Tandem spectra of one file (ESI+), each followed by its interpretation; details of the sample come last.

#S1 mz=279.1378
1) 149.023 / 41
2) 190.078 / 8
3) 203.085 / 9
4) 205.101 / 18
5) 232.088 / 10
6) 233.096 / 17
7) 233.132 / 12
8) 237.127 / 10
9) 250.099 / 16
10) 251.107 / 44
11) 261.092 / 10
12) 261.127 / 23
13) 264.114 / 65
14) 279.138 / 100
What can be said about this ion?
Composition C19H19O2+; not identified further. Energy setting: 27.5.
Structure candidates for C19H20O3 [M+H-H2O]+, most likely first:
  13% Cryptotanshinone, CC1COC2=C1C(=O)C(=O)c1c2ccc2c1CCCC2(C)C
  87% other
Peak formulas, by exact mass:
  190.078 C15H10+•
  203.085 C16H11+ (loss of C3H8O2)
  205.101 C16H13+ (loss of C3H6O2)
  232.088 C17H12O+•
  233.096 C17H13O+ (loss of C2H6O)
  233.132 C18H17+ (loss of CH2O2)
  237.127 C17H17O+ (loss of C2H2O)
  250.099 C17H14O2+•
  251.107 C17H15O2+ (loss of C2H4)
  261.127 C19H17O+ (loss of H2O)
  264.114 C18H16O2+•
  279.138 precursor

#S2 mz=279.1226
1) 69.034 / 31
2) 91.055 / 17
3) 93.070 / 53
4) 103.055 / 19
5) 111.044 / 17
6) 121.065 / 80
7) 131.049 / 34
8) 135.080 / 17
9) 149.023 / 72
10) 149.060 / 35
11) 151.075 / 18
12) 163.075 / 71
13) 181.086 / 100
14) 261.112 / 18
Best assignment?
Composition C15H19O5+; not identified further. Energy setting: 27.5.
Peak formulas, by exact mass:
  69.034 C4H5O+
  91.055 C7H7+
  93.070 C7H9+
  103.055 C8H7+
  111.044 C6H7O2+
  121.065 C8H9O+
  131.049 C9H7O+
  135.080 C9H11O+
  149.023 C8H5O3+
  149.060 C9H9O2+
  151.075 C9H11O2+
  163.075 C10H11O2+
  181.086 C10H13O3+ (loss of C5H6O2)
  261.112 C15H17O4+ (loss of H2O)

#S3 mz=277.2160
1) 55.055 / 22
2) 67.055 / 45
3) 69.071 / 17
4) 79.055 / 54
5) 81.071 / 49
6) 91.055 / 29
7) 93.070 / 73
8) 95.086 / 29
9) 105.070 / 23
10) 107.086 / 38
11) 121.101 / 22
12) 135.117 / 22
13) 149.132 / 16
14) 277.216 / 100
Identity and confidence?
Composition C18H29O2+; not identified further. Energy setting: 27.5.
Peak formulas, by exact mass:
  55.055 C4H7+
  67.055 C5H7+
  69.071 C5H9+
  79.055 C6H7+
  81.071 C6H9+
  91.055 C7H7+
  93.070 C7H9+
  95.086 C7H11+
  105.070 C8H9+
  107.086 C8H11+
  121.101 C9H13+
  135.117 C10H15+
  149.132 C11H17+
  277.216 precursor

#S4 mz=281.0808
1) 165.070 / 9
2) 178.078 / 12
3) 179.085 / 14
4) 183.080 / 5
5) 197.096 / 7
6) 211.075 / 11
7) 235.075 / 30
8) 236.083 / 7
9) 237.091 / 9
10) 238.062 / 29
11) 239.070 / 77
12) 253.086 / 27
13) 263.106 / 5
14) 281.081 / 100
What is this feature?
Composition C17H13O4+; not identified further. Energy setting: 27.5.
Peak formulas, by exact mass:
  165.070 C13H9+
  178.078 C14H10+•
  179.085 C14H11+
  183.080 C13H11O+ (loss of C4H2O3)
  197.096 C14H13O+ (loss of C3O3)
  211.075 C14H11O2+ (loss of C3H2O2)
  235.075 C16H11O2+ (loss of CH2O2)
  237.091 C16H13O2+ (loss of CO2)
  238.062 C15H10O3+•
  239.070 C15H11O3+ (loss of C2H2O)
  253.086 C16H13O3+ (loss of CO)
  281.081 precursor

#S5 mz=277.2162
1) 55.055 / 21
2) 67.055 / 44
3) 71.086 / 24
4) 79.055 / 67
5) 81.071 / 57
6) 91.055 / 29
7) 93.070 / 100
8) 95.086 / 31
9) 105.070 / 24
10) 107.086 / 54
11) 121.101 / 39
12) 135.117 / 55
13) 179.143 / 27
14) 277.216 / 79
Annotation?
Composition C18H29O2+; not identified further. Energy setting: 27.5.
Peak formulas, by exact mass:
  55.055 C4H7+
  67.055 C5H7+
  71.086 C5H11+
  79.055 C6H7+
  81.071 C6H9+
  91.055 C7H7+
  93.070 C7H9+
  95.086 C7H11+
  105.070 C8H9+
  107.086 C8H11+
  121.101 C9H13+
  135.117 C10H15+
  179.143 C12H19O+ (loss of C6H10O)
  277.216 precursor

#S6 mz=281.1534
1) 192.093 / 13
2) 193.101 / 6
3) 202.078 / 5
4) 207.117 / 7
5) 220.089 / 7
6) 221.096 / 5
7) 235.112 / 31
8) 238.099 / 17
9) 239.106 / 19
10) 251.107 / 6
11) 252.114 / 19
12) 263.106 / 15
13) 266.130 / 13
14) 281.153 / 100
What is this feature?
Composition C19H21O2+; not identified further. Likely class: Prenol lipids. Energy setting: 27.5.
Peak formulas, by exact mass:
  192.093 C15H12+•
  193.101 C15H13+ (loss of C4H8O2)
  202.078 C16H10+•
  207.117 C16H15+ (loss of C3H6O2)
  220.089 C16H12O+•
  221.096 C16H13O+ (loss of C3H8O)
  235.112 C17H15O+ (loss of C2H6O)
  238.099 C16H14O2+•
  239.106 C16H15O2+ (loss of C3H6)
  251.107 C17H15O2+ (loss of C2H6)
  252.114 C17H16O2+•
  266.130 C18H18O2+•
  281.153 precursor

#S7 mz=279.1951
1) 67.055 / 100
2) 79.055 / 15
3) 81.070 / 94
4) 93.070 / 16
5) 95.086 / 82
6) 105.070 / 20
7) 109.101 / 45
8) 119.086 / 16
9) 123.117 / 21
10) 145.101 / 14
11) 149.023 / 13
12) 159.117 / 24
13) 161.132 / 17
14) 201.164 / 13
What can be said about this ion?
Composition C17H27O3+; not identified further. Energy setting: 27.5.
Peak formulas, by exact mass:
  67.055 C5H7+
  79.055 C6H7+
  81.070 C6H9+
  93.070 C7H9+
  95.086 C7H11+
  105.070 C8H9+
  109.101 C8H13+
  119.086 C9H11+
  123.117 C9H15+
  145.101 C11H13+
  159.117 C12H15+
  161.132 C12H17+
  201.164 C15H21+ (loss of C2H6O3)

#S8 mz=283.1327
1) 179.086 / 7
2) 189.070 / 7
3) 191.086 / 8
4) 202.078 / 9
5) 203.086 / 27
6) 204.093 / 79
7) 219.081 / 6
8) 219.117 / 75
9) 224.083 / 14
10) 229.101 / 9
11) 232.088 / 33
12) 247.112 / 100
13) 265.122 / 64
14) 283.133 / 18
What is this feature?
Composition C18H19O3+; not identified further. Energy setting: 27.5.
Peak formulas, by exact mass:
  179.086 C14H11+
  189.070 C15H9+ (loss of C3H10O3)
  191.086 C15H11+ (loss of C3H8O3)
  203.086 C16H11+ (loss of C2H8O3)
  204.093 C16H12+•
  219.081 C16H11O+ (loss of C2H8O2)
  219.117 C17H15+ (loss of CH2O2 + H2O)
  224.083 C15H12O2+•
  229.101 C18H13+ (loss of 3 H2O)
  232.088 C17H12O+•
  247.112 C18H15O+ (loss of 2 H2O)
  265.122 C18H17O2+ (loss of H2O)
  283.133 precursor

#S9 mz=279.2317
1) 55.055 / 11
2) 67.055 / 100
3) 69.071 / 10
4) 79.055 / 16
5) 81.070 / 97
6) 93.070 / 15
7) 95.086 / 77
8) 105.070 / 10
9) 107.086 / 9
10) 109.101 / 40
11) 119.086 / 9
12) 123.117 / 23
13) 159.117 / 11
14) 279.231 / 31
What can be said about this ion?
Composition C18H31O2+; not identified further. Likely class: Fatty Acyls. Energy setting: 27.5.
Peak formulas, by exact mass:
  55.055 C4H7+
  67.055 C5H7+
  69.071 C5H9+
  79.055 C6H7+
  81.070 C6H9+
  93.070 C7H9+
  95.086 C7H11+
  105.070 C8H9+
  107.086 C8H11+
  109.101 C8H13+
  119.086 C9H11+
  123.117 C9H15+
  279.231 precursor

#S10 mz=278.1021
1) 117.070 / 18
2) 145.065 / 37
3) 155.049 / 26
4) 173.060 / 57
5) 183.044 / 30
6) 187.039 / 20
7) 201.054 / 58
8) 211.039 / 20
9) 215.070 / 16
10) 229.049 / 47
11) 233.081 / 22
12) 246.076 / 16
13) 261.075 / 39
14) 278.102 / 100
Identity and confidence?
Composition C14H16NO5+; not identified further. Energy setting: 27.5.
Peak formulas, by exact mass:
  117.070 C9H9+
  145.065 C10H9O+
  155.049 C11H7O+
  173.060 C11H9O2+
  183.044 C12H7O2+ (loss of C2H9NO3)
  187.039 C11H7O3+ (loss of C3H9NO2)
  201.054 C12H9O3+ (loss of C2H7NO2)
  211.039 C13H7O3+ (loss of CH9NO2)
  215.070 C13H11O3+ (loss of CH5NO2)
  229.049 C13H9O4+ (loss of CH7NO)
  233.081 C13H13O4+ (loss of CH3NO)
  246.076 C13H12NO4+ (loss of CH4O)
  261.075 C14H13O5+ (loss of NH3)
  278.102 precursor

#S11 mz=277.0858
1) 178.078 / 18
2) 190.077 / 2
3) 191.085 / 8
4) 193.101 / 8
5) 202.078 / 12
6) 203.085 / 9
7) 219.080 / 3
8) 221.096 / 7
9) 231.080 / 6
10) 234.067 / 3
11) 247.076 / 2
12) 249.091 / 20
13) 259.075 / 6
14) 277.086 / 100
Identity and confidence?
Ion C18H13O3+, likely [M+H]+ of C18H12O3; structure open. Energy setting: 27.5.
Structure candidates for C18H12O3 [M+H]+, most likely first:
  12% Tanshinone I, Cc1coc2c1C(=O)C(=O)c1c-2ccc2c(C)cccc12
  88% other
Peak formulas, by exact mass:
  178.078 C14H10+•
  190.077 C15H10+•
  191.085 C15H11+ (loss of C3H2O3)
  193.101 C15H13+ (loss of C3O3)
  202.078 C16H10+•
  203.085 C16H11+ (loss of C2H2O3)
  219.080 C16H11O+ (loss of C2H2O2)
  221.096 C16H13O+ (loss of C2O2)
  231.080 C17H11O+ (loss of CH2O2)
  234.067 C16H10O2+•
  247.076 C17H11O2+ (loss of CH2O)
  249.091 C17H13O2+ (loss of CO)
  259.075 C18H11O2+ (loss of H2O)
  277.086 precursor

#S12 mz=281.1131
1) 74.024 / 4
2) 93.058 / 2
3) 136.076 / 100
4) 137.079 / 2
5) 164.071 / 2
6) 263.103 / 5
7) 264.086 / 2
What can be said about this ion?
Ion C13H17N2O5+, likely [M+H]+ of C13H16N2O5; structure open. Likely class: Carboxylic acids and derivatives. Energy setting: 27.5.
Peak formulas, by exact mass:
  136.076 C8H10NO+
  263.103 C13H15N2O4+ (loss of H2O)

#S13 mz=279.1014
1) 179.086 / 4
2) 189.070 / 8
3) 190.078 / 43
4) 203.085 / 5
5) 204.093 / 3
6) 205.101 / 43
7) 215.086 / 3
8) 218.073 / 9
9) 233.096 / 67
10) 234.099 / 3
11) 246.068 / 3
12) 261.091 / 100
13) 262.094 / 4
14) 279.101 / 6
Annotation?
Ion C18H15O3+, likely [M+H]+ of C18H14O3; structure open. Energy setting: 27.5.
Structure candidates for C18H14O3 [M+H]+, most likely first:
  13% Dihydrotanshinone i, Cc1cccc2c3c(ccc12)C1=C(C(=O)C3=O)C(C)CO1
  87% other
Peak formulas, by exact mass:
  189.070 C15H9+ (loss of C3H6O3)
  190.078 C15H10+•
  205.101 C16H13+ (loss of C2H2O3)
  233.096 C17H13O+ (loss of CH2O2)
  261.091 C18H13O2+ (loss of H2O)
  279.101 precursor

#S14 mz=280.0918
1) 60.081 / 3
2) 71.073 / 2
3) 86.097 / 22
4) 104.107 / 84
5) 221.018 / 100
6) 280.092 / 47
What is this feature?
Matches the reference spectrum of Glycero-3-phosphocholine. Formula C8H20NO6P, ion [M+Na]+, structure C[N+](C)(C)CCOP(=O)([O-])OCC(O)CO. No standard was run, so an isomer is possible. Energy setting: 27.5.
Peak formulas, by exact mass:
  60.081 C3H10N+ protonated trimethylamine
  86.097 C5H12N+
  104.107 C5H14NO+ choline
  221.018 C5H11NaO6P+ (*CCOP(=O)([O-])OCC(O)CO)
  280.092 precursor

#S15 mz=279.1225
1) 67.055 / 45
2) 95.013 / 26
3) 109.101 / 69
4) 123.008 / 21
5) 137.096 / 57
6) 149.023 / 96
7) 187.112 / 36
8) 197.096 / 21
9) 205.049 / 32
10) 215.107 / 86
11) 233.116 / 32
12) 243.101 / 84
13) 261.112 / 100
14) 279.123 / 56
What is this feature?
Ion C15H19O5+, likely [M+H]+ of C15H18O5; structure open. Energy setting: 27.5.
Peak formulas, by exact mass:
  67.055 C5H7+
  95.013 C5H3O2+
  109.101 C8H13+
  137.096 C9H13O+
  149.023 C8H5O3+
  187.112 C13H15O+ (loss of C2H4O4)
  197.096 C14H13O+ (loss of CH6O4)
  205.049 C11H9O4+ (loss of C4H10O)
  215.107 C14H15O2+ (loss of CH2O2 + H2O)
  243.101 C15H15O3+ (loss of 2 H2O)
  261.112 C15H17O4+ (loss of H2O)
  279.123 precursor

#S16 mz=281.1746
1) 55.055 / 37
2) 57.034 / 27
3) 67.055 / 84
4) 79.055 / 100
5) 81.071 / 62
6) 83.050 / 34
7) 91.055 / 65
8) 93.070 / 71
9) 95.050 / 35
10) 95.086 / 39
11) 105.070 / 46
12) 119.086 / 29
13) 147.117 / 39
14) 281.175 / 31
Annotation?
Composition C16H25O4+; not identified further. Energy setting: 27.5.
Peak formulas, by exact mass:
  55.055 C4H7+
  57.034 C3H5O+
  67.055 C5H7+
  79.055 C6H7+
  81.071 C6H9+
  83.050 C5H7O+
  91.055 C7H7+
  93.070 C7H9+
  95.050 C6H7O+
  95.086 C7H11+
  105.070 C8H9+
  119.086 C9H11+
  147.117 C11H15+
  281.175 precursor

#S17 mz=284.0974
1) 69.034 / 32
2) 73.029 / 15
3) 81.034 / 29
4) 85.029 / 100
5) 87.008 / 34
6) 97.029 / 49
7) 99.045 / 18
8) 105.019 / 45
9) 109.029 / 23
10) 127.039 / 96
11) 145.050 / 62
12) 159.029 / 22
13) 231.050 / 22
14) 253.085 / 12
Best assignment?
Ion C9H18NO9+, likely [M+NH4]+ of C9H14O9; structure open. Energy setting: 27.5.
Structure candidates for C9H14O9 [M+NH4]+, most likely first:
  38% O=C(O)CC(=O)OCC1OC(O)C(O)C(O)C1O
  62% other
Peak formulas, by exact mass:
  69.034 C4H5O+
  73.029 C3H5O2+
  81.034 C5H5O+
  85.029 C4H5O2+
  87.008 C3H3O3+
  97.029 C5H5O2+
  99.045 C5H7O2+
  105.019 C3H5O4+
  109.029 C6H5O2+
  127.039 C6H7O3+
  145.050 C6H9O4+
  159.029 C6H7O5+
  231.050 C9H11O7+ (loss of 2 H2O + NH3)

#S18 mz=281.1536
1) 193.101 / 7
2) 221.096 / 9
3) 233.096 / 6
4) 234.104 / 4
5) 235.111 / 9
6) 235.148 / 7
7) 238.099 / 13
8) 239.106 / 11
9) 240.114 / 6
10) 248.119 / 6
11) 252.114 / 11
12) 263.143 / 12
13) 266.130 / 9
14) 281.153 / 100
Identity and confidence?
Composition C19H21O2+; not identified further. Energy setting: 27.5.
Peak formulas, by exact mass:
  193.101 C15H13+ (loss of C4H8O2)
  221.096 C16H13O+ (loss of C3H8O)
  233.096 C17H13O+ (loss of C2H8O)
  234.104 C17H14O+•
  235.111 C17H15O+ (loss of C2H6O)
  235.148 C18H19+ (loss of CH2O2)
  238.099 C16H14O2+•
  239.106 C16H15O2+ (loss of C3H6)
  240.114 C16H16O2+•
  248.119 C18H16O+•
  252.114 C17H16O2+•
  263.143 C19H19O+ (loss of H2O)
  266.130 C18H18O2+•
  281.153 precursor

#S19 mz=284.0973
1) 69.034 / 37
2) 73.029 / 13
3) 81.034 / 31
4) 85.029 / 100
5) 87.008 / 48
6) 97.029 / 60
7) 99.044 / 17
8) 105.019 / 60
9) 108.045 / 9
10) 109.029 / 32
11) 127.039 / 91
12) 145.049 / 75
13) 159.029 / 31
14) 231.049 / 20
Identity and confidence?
Ion C9H18NO9+, likely [M+NH4]+ of C9H14O9; structure open. Energy setting: 27.5.
Structure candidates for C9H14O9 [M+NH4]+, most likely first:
  38% O=C(O)CC(=O)OCC1OC(O)C(O)C(O)C1O
  62% other
Peak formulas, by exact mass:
  69.034 C4H5O+
  73.029 C3H5O2+
  81.034 C5H5O+
  85.029 C4H5O2+
  87.008 C3H3O3+
  97.029 C5H5O2+
  99.044 C5H7O2+
  105.019 C3H5O4+
  109.029 C6H5O2+
  127.039 C6H7O3+
  145.049 C6H9O4+
  159.029 C6H7O5+
  231.049 C9H11O7+ (loss of 2 H2O + NH3)

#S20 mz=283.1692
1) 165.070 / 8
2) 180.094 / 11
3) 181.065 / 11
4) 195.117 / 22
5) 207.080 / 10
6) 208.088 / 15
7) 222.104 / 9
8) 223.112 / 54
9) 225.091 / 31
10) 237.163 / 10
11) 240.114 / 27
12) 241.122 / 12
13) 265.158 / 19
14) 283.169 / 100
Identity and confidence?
Miltirone, C19H22O2, [M+H]+, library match (level 2). SMILES CC(C)C1=Cc2ccc3c(c2C(=O)C1=O)CCCC3(C)C Stereochemistry is not determined. Energy setting: 27.5.
Peak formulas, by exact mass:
  165.070 C13H9+
  180.094 C14H12+•
  181.065 C13H9O+
  195.117 C15H15+ (loss of C4H8O2)
  208.088 C15H12O+•
  222.104 C16H14O+•
  223.112 C16H15O+ (loss of C3H8O)
  225.091 C15H13O2+ (loss of C4H10)
  237.163 C18H21+ (loss of CH2O2)
  240.114 C16H16O2+•
  241.122 C16H17O2+ (loss of C3H6)
  265.158 C19H21O+ (loss of H2O)
  283.169 precursor

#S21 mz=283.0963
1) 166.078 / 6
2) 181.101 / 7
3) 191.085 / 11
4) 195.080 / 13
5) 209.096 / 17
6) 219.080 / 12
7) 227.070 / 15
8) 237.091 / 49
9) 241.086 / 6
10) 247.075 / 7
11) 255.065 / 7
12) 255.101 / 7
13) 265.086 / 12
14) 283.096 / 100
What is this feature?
Ion C17H15O4+, likely [M+H]+ of C17H14O4; structure open. Energy setting: 27.5.
Structure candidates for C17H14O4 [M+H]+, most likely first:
  36% CC1COC2=C1C(=O)C(=O)c1c2ccc2c1CCCC2=O
  10% O=C1C=C2CCCC3=CC(=O)C=C(CCC(=C1)C2=O)C3=O
  8% O=C1C=C2CCC3=CC(=O)C4C1C1(CCCC41C3=O)C2=O
  8% O=C1C=C2C=C(O)Cc3c4c(ccc3=C2CO1)=CCCO4
  4% CC12OC(C(=O)C13CC3)C1C(=O)c3ccccc3C(=O)C12
  34% other
Peak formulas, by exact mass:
  166.078 C13H10+•
  181.101 C14H13+
  191.085 C15H11+ (loss of C2H4O4)
  195.080 C14H11O+ (loss of C3H4O3)
  209.096 C15H13O+ (loss of C2H2O3)
  219.080 C16H11O+ (loss of CH2O2 + H2O)
  227.070 C14H11O3+ (loss of C3H4O)
  237.091 C16H13O2+ (loss of CH2O2)
  241.086 C15H13O3+ (loss of C2H2O)
  247.075 C17H11O2+ (loss of 2 H2O)
  255.065 C15H11O4+ (loss of C2H4)
  255.101 C16H15O3+ (loss of CO)
  265.086 C17H13O3+ (loss of H2O)
  283.096 precursor

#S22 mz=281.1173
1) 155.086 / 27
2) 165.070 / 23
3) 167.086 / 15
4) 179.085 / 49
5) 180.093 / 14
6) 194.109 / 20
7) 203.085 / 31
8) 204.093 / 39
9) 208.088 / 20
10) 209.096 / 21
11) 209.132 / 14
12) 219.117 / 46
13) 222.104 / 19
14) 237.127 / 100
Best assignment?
Composition C18H17O3+; not identified further. Energy setting: 27.5.
Peak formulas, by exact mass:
  155.086 C12H11+
  165.070 C13H9+
  167.086 C13H11+
  179.085 C14H11+
  180.093 C14H12+•
  194.109 C15H14+•
  203.085 C16H11+ (loss of C2H6O3)
  204.093 C16H12+•
  208.088 C15H12O+•
  209.096 C15H13O+ (loss of C3H4O2)
  209.132 C16H17+ (loss of C2O3)
  219.117 C17H15+ (loss of CH2O3)
  222.104 C16H14O+•
  237.127 C17H17O+ (loss of CO2)

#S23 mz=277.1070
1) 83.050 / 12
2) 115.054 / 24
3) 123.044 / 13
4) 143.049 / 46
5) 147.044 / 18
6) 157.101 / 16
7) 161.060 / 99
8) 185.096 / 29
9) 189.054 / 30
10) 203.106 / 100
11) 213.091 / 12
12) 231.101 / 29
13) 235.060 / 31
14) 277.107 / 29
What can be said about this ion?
Composition C15H17O5+; not identified further. Energy setting: 27.5.
Peak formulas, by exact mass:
  83.050 C5H7O+
  115.054 C9H7+
  123.044 C7H7O2+
  143.049 C10H7O+
  147.044 C9H7O2+
  157.101 C12H13+
  161.060 C10H9O2+
  185.096 C13H13O+ (loss of C2H4O4)
  189.054 C11H9O3+ (loss of C4H8O2)
  203.106 C13H15O2+ (loss of C2H2O3)
  213.091 C14H13O2+ (loss of CH2O2 + H2O)
  231.101 C14H15O3+ (loss of CH2O2)
  235.060 C12H11O5+ (loss of C3H6)
  277.107 precursor

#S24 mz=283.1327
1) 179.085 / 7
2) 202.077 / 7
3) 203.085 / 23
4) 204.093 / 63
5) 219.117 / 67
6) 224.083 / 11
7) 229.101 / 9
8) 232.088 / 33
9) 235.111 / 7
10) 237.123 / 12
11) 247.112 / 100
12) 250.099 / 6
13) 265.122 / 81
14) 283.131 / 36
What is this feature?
Composition C18H19O3+; not identified further. Energy setting: 27.5.
Peak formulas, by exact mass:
  179.085 C14H11+
  203.085 C16H11+ (loss of C2H8O3)
  204.093 C16H12+•
  219.117 C17H15+ (loss of CH2O2 + H2O)
  224.083 C15H12O2+•
  229.101 C18H13+ (loss of 3 H2O)
  232.088 C17H12O+•
  235.111 C17H15O+ (loss of CH4O2)
  247.112 C18H15O+ (loss of 2 H2O)
  265.122 C18H17O2+ (loss of H2O)
  283.131 precursor

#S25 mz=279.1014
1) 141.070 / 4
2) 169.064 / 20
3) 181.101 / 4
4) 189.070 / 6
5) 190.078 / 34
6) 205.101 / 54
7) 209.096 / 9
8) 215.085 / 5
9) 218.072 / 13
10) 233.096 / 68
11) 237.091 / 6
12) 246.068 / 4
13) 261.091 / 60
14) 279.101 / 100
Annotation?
Ion C18H15O3+, likely [M+H]+ of C18H14O3; structure open. Energy setting: 27.5.
Structure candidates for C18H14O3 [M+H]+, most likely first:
  13% Dihydrotanshinone i, Cc1cccc2c3c(ccc12)C1=C(C(=O)C3=O)C(C)CO1
  87% other
Peak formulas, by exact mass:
  141.070 C11H9+
  169.064 C12H9O+
  181.101 C14H13+ (loss of C4H2O3)
  189.070 C15H9+ (loss of C3H6O3)
  190.078 C15H10+•
  205.101 C16H13+ (loss of C2H2O3)
  209.096 C15H13O+ (loss of C3H2O2)
  215.085 C17H11+ (loss of CH2O2 + H2O)
  218.072 C16H10O+•
  233.096 C17H13O+ (loss of CH2O2)
  237.091 C16H13O2+ (loss of C2H2O)
  261.091 C18H13O2+ (loss of H2O)
  279.101 precursor

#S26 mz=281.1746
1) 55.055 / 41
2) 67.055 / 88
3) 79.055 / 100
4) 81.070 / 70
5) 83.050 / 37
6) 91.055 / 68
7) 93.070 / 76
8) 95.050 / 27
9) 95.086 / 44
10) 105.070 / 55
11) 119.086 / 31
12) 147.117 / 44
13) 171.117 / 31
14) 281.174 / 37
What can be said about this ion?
Composition C16H25O4+; not identified further. Energy setting: 27.5.
Peak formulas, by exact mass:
  55.055 C4H7+
  67.055 C5H7+
  79.055 C6H7+
  81.070 C6H9+
  83.050 C5H7O+
  91.055 C7H7+
  93.070 C7H9+
  95.050 C6H7O+
  95.086 C7H11+
  105.070 C8H9+
  119.086 C9H11+
  147.117 C11H15+
  171.117 C13H15+
  281.174 precursor

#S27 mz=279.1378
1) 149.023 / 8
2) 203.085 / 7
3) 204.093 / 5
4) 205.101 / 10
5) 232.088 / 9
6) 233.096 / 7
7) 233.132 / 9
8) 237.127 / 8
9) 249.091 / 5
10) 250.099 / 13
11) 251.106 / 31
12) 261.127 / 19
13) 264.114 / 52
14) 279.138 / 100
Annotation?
Composition C19H19O2+; not identified further. Energy setting: 27.5.
Peak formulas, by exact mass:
  203.085 C16H11+ (loss of C3H8O2)
  204.093 C16H12+•
  205.101 C16H13+ (loss of C3H6O2)
  232.088 C17H12O+•
  233.096 C17H13O+ (loss of C2H6O)
  233.132 C18H17+ (loss of CH2O2)
  237.127 C17H17O+ (loss of C2H2O)
  249.091 C17H13O2+ (loss of C2H6)
  250.099 C17H14O2+•
  251.106 C17H15O2+ (loss of C2H4)
  261.127 C19H17O+ (loss of H2O)
  264.114 C18H16O2+•
  279.138 precursor

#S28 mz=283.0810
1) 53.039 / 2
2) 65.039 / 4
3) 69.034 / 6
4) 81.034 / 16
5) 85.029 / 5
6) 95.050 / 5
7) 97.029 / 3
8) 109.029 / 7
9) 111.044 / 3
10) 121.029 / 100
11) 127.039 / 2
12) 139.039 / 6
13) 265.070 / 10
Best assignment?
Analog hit: Glucopyranose, 1-O-[(2E)-3-(2-hydroxyphenyl)-1-oxo-2-propen-1-yl]- | O=C(C=Cc1ccccc1O)OC1OC(CO)C(O)C(O)C1O | [M+H-H2O]+ | delta -26.0157 | -C2H2. That gives C13H15O7+. The scaffold is a hypothesis. Energy setting: 27.5.
Peak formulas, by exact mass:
  65.039 C5H5+
  69.034 C4H5O+
  81.034 C5H5O+
  85.029 C4H5O2+
  109.029 C6H5O2+
  121.029 C7H5O2+
  139.039 C7H7O3+
  265.070 C13H13O6+ (loss of H2O)

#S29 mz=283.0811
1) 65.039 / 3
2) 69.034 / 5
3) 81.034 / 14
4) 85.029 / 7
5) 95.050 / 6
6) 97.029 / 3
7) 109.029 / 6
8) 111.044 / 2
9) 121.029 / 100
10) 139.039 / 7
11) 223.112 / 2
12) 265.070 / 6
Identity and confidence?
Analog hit: Glucopyranose, 1-O-[(2E)-3-(2-hydroxyphenyl)-1-oxo-2-propen-1-yl]- | O=C(C=Cc1ccccc1O)OC1OC(CO)C(O)C(O)C1O | [M+H-H2O]+ | delta -26.0157 | -C2H2. Ion formula C13H15O7+. The scaffold is a hypothesis. Energy setting: 27.5.
Peak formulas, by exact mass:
  65.039 C5H5+
  69.034 C4H5O+
  81.034 C5H5O+
  85.029 C4H5O2+
  109.029 C6H5O2+
  121.029 C7H5O2+
  139.039 C7H7O3+
  265.070 C13H13O6+ (loss of H2O)

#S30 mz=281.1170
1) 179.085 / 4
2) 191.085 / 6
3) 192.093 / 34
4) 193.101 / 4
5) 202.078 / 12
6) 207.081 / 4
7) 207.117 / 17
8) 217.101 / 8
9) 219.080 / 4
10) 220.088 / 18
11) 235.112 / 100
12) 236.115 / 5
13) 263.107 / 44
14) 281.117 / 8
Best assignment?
Level 3: related to the [M+H]+ ion of a known compound, C=C1COc2c1c(O)c(O)c1c2ccc2c(C)cccc21, with +H2 (+2.0157 Da). Formula C18H16O3, [M+H]+. Likely change: two more hydrogens (a reduced form). Treat the relationship as a lead only. Energy setting: 27.5.
Peak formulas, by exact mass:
  179.085 C14H11+
  191.085 C15H11+ (loss of C3H6O3)
  192.093 C15H12+•
  202.078 C16H10+•
  207.117 C16H15+ (loss of C2H2O3)
  217.101 C17H13+ (loss of CH2O2 + H2O)
  220.088 C16H12O+•
  235.112 C17H15O+ (loss of CH2O2)
  263.107 C18H15O2+ (loss of H2O)
  281.117 precursor

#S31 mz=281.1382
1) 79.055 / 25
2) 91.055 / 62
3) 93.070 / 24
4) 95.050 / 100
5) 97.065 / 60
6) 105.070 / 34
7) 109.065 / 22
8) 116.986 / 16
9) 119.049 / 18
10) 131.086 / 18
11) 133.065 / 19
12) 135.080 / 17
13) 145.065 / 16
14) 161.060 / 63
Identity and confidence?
Ion C15H21O5+, likely [M+H]+ of C15H20O5; structure open. Energy setting: 27.5.
Peak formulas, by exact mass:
  79.055 C6H7+
  91.055 C7H7+
  93.070 C7H9+
  95.050 C6H7O+
  97.065 C6H9O+
  105.070 C8H9+
  109.065 C7H9O+
  119.049 C8H7O+
  131.086 C10H11+
  133.065 C9H9O+
  135.080 C9H11O+
  145.065 C10H9O+
  161.060 C10H9O2+

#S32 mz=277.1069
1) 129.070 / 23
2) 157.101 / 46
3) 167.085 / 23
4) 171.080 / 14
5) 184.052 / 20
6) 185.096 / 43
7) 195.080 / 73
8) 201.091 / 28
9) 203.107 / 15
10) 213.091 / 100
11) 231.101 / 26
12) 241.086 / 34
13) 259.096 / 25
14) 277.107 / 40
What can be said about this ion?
Composition C15H17O5+; not identified further. Energy setting: 27.5.
Peak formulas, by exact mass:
  129.070 C10H9+
  157.101 C12H13+
  167.085 C13H11+
  171.080 C12H11O+
  184.052 C12H8O2+•
  185.096 C13H13O+ (loss of C2H4O4)
  195.080 C14H11O+ (loss of CH6O4)
  201.091 C13H13O2+ (loss of C2H4O3)
  203.107 C13H15O2+ (loss of C2H2O3)
  213.091 C14H13O2+ (loss of CH2O2 + H2O)
  231.101 C14H15O3+ (loss of CH2O2)
  241.086 C15H13O3+ (loss of 2 H2O)
  259.096 C15H15O4+ (loss of H2O)
  277.107 precursor

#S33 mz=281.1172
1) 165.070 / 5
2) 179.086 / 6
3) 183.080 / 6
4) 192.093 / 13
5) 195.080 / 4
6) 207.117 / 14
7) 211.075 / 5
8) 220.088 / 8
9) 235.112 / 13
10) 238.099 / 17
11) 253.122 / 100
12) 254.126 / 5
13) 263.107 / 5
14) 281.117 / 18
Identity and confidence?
Composition C18H17O3+; not identified further. Energy setting: 27.5.
Peak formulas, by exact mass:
  165.070 C13H9+
  179.086 C14H11+
  183.080 C13H11O+ (loss of C5H6O2)
  192.093 C15H12+•
  207.117 C16H15+ (loss of C2H2O3)
  211.075 C14H11O2+ (loss of C4H6O)
  235.112 C17H15O+ (loss of CH2O2)
  238.099 C16H14O2+•
  253.122 C17H17O2+ (loss of CO)
  263.107 C18H15O2+ (loss of H2O)
  281.117 precursor
